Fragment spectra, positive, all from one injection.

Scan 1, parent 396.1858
[57.034,2]
[70.065,2]
[72.081,2]
[73.029,9] C3H5O2+
[74.060,1]
[84.045,1]
[84.081,1]
[85.029,1]
[86.096,11] C5H12N+
[87.031,2]
[88.039,4] C3H6NO2+
[97.028,2]
[110.071,2]
[115.039,4]
[131.057,5]
[132.102,6] C6H14NO2+
[136.076,2]
[144.102,1]
[164.107,1]
[166.072,2]
[182.118,5] C10H16NO2+
[190.071,2]
[200.128,38] C10H18NO3+
[210.112,5] C11H16NO3+
[218.139,12] C10H20NO4+
[220.998,4]
[228.123,15] C11H18NO4+
[229.128,1]
[239.009,2]
[246.134,100] C11H20NO5+
[247.137,2]
[275.122,1]
[332.171,9] C15H26NO7+ (CH2O2 + H2O lost)
[378.176,14] C16H28NO9+ (H2O lost)
Interpretation: Best ion formula, uncertain: C16H30NO10+. Confidence 0.81. Observed at 0.4 min.

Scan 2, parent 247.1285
[55.055,5] C4H7+
[56.050,1]
[69.070,2]
[70.065,3]
[72.081,100] C4H10N+
[73.029,1]
[73.084,2]
[74.060,2]
[84.045,5] C4H6NO+
[84.081,14] C5H10N+
[85.028,1]
[86.096,34] C5H12N+
[87.055,1]
[87.100,2]
[97.028,3]
[102.055,4]
[112.112,2]
[115.050,3]
[116.071,1]
[128.071,1]
[129.102,5] C6H13N2O+
[130.050,11] C5H8NO3+
[130.086,4]
[133.061,8] C4H9N2O3+
[147.076,6] C5H11N2O3+
[147.113,4] C6H15N2O2+
[148.060,32] C5H10NO4+ (C5H9NO lost)
[159.077,1]
[175.119,2]
[201.123,1]
[202.108,1]
[212.091,2]
[229.117,2]
[229.153,2]
[230.103,3]
[247.129,10] precursor
Interpretation: Ion C10H19N2O5+, likely [M+H]+ of C10H18N2O5; structure open. Likely class: Carboxylic acids and derivatives. Confidence 0.99. Observed at 0.3 min.
Possible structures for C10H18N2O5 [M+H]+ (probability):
- Val-Glu, CC(C)C(N)C(=O)NC(CCC(=O)O)C(=O)O: 30%
- gamma-glutamylvaline, CC(C)C(NC(=O)CCC(N)C(=O)O)C(=O)O: 4%
- none of these: 66%

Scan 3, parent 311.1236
[69.034,7]
[70.065,7]
[72.081,8]
[81.034,9]
[83.060,8] C4H7N2+
[84.044,47] C4H6NO+
[84.081,13] C5H10N+
[86.096,11] C5H12N+
[99.044,2]
[101.071,6] C4H9N2O+
[102.055,12] C4H8NO2+
[107.049,3] C7H7O+
[117.055,6]
[120.081,14] C8H10N+
[123.044,5] C7H7O2+
[129.066,2]
[129.102,6] C6H13N2O+
[132.081,6]
[136.062,15]
[136.076,100] C8H10NO+
[137.079,6]
[152.057,6]
[165.055,44] C9H9O3+
[166.087,6] C9H12NO2+
[178.086,3]
[182.081,76] C9H12NO3+
[183.085,3]
[193.097,3]
[202.086,8] C12H12NO2+
[213.035,7]
[239.102,2]
[247.107,60] C13H15N2O3+ (CH2O2 + H2O lost)
[264.122,6]
[292.126,10]
[293.112,33] C14H17N2O5+ (H2O lost)
[294.115,3]
Interpretation: [M+H]+ of C14H18N2O6. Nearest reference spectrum alpha-Glutamyl-Tyrosine, NC(CCC(=O)O)C(=O)NC(Cc1ccc(O)cc1)C(=O)O; the fit is partial, so an isomer is as likely. Observed at 0.5 min.

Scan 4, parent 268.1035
[86.096,3]
[99.044,1]
[110.071,4] C5H8N3+
[117.055,4]
[132.102,3]
[136.062,100] C5H6N5+
[137.046,51] C5H5N4O+
[152.057,94] C5H6N5O+
[153.042,2]
[153.061,2]
[268.103,8] precursor
Interpretation: Ion C10H14N5O4+, likely [M+H]+ of C10H13N5O4; structure open. Likely class: Purine nucleosides. Confidence 0.99. Observed at 0.4 min.
Possible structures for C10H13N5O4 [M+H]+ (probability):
- 2'-Deoxyguanosine, N=c1nc(O)c2ncn(C3CC(O)C(CO)O3)c2[nH]1: 14%
- none of these: 86%

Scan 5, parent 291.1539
[60.045,10] C2H6NO+
[70.065,19] C4H8N+
[72.081,100] C4H10N+
[74.060,10] C3H8NO+
[84.045,15] C4H6NO+
[84.081,96] C5H10N+
[86.096,15] C5H12N+
[102.055,11] C4H8NO2+
[110.071,9]
[116.070,11] C5H10NO2+
[120.065,9] C4H10NO3+
[121.028,9] C7H5O2+
[128.071,8] C6H10NO2+
[129.102,81] C6H13N2O+
[130.086,47] C6H12NO2+
[130.106,10]
[142.050,13] C6H8NO3+
[142.086,42] C7H12NO2+
[143.118,31] C7H15N2O+
[146.092,9]
[157.097,19] C7H13N2O2+
[159.028,19]
[159.113,11] C7H15N2O2+
[171.113,9] C8H15N2O2+
[173.092,13] C7H13N2O3+
[173.128,12] C8H17N2O2+
[193.002,8]
[201.025,11]
[219.036,15]
[228.123,35] C11H18NO4+ (CH5NO2 lost)
[232.118,9] C10H18NO5+ (C2H5NO lost)
[237.160,10]
[255.133,8] C12H19N2O4+ (2 H2O lost)
[273.145,10] C12H21N2O5+ (H2O lost)
[274.128,19] C12H20NO6+ (NH3 lost)
[291.154,23] precursor
Interpretation: Best ion formula, uncertain: C12H23N2O6+. Confidence 0.69. Observed at 0.3 min.

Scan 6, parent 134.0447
[56.050,1]
[56.965,4]
[57.034,2]
[61.011,5]
[69.034,1]
[70.065,7]
[73.029,3]
[74.024,100] C2H4NO2+ (C2H4O2 lost)
[74.060,3]
[74.931,1]
[75.027,2]
[76.040,1]
[84.044,1]
[84.960,5]
[85.028,2]
[86.096,6]
[87.026,10]
[87.100,14]
[88.039,68] C3H6NO2+ (CH2O2 lost)
[88.076,5]
[89.043,1]
[95.007,1]
[98.060,4]
[100.024,1]
[102.022,1]
[102.091,2]
[102.970,1]
[104.012,4]
[113.018,3]
[116.034,8] C4H6NO3+ (H2O lost)
[116.071,5]
[116.986,1]
[119.019,2]
[122.023,1]
[123.079,2]
[134.045,5] precursor
Interpretation: [M+H]+ of C4H7NO4: Aspartic acid, NC(CC(=O)O)C(=O)O. Confidence 0.93. Observed at 0.3 min.
Possible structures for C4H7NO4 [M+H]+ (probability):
- Aspartic acid, NC(CC(=O)O)C(=O)O: 93%
- none of these: 7%

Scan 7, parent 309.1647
[60.045,9] C2H6NO+
[70.065,13] C4H8N+
[72.081,14] C4H10N+
[81.033,12] C5H5O+
[84.045,10] C4H6NO+
[84.081,100] C5H10N+
[85.028,9] C4H5O2+
[90.055,9] C3H8NO2+
[96.044,8] C5H6NO+
[97.028,8] C5H5O2+
[102.055,7] C4H8NO2+
[110.060,10] C6H8NO+
[112.112,7] C7H14N+
[116.071,7] C5H10NO2+
[121.029,14] C7H5O2+
[122.024,8] C6H4NO2+
[126.055,7] C6H8NO2+
[128.071,63] C6H10NO2+
[129.102,14] C6H13N2O+
[130.050,12] C5H8NO3+
[130.086,39] C6H12NO2+
[136.076,8] C8H10NO+
[147.113,15] C6H15N2O2+
[159.077,7] C6H11N2O3+
[167.034,9] C8H7O4+
[197.044,10]
[225.123,42] C11H17N2O3+ (CH8O4 lost)
[237.087,33]
[238.090,9]
[255.097,7]
[273.109,7]
[273.144,32] C12H21N2O5+ (2 H2O lost)
[274.091,17]
[291.156,16] C12H23N2O6+ (H2O lost)
[292.102,15]
[309.165,19] precursor
Interpretation: Ion C12H25N2O7+, likely [M+H]+ of C12H24N2O7; structure open. Confidence 1.00. Observed at 0.3 min.
Possible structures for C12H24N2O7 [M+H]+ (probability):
- fructosyl-lysine, NC(CCCCNCC(=O)C(O)C(O)C(O)CO)C(=O)O: 48%
- NCCCCC(NCC(=O)C(O)C(O)C(O)CO)C(=O)O: 7%
- NCCCCC(NCC1(O)OC(CO)C(O)C1O)C(=O)O: 3%
- none of these: 42%

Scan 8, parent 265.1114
[70.065,2]
[72.081,1]
[81.045,3]
[84.081,3]
[84.960,2]
[86.096,4]
[97.028,1]
[98.975,14]
[116.986,11]
[122.071,100] C6H8N3+
[123.075,3]
[131.058,2]
[134.032,9]
[134.996,5]
[144.048,25] C6H10NOS+
[144.981,9]
[150.007,1]
[158.996,16]
[162.991,13]
[170.997,1]
[177.007,13]
[182.117,2]
[189.007,1]
[190.989,2]
[200.128,11]
[200.973,2]
[201.132,2]
[205.002,3]
[218.139,2]
[218.984,20]
[219.014,1]
[219.985,4]
[228.123,4]
[237.028,2]
[246.133,6]
[247.138,2]
Interpretation: Composition C12H17N4OS+; not identified further. Confidence 1.00. Observed at 0.3 min.

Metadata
Sample origin: Rattus norvegicus
Instrument: maXis
Sample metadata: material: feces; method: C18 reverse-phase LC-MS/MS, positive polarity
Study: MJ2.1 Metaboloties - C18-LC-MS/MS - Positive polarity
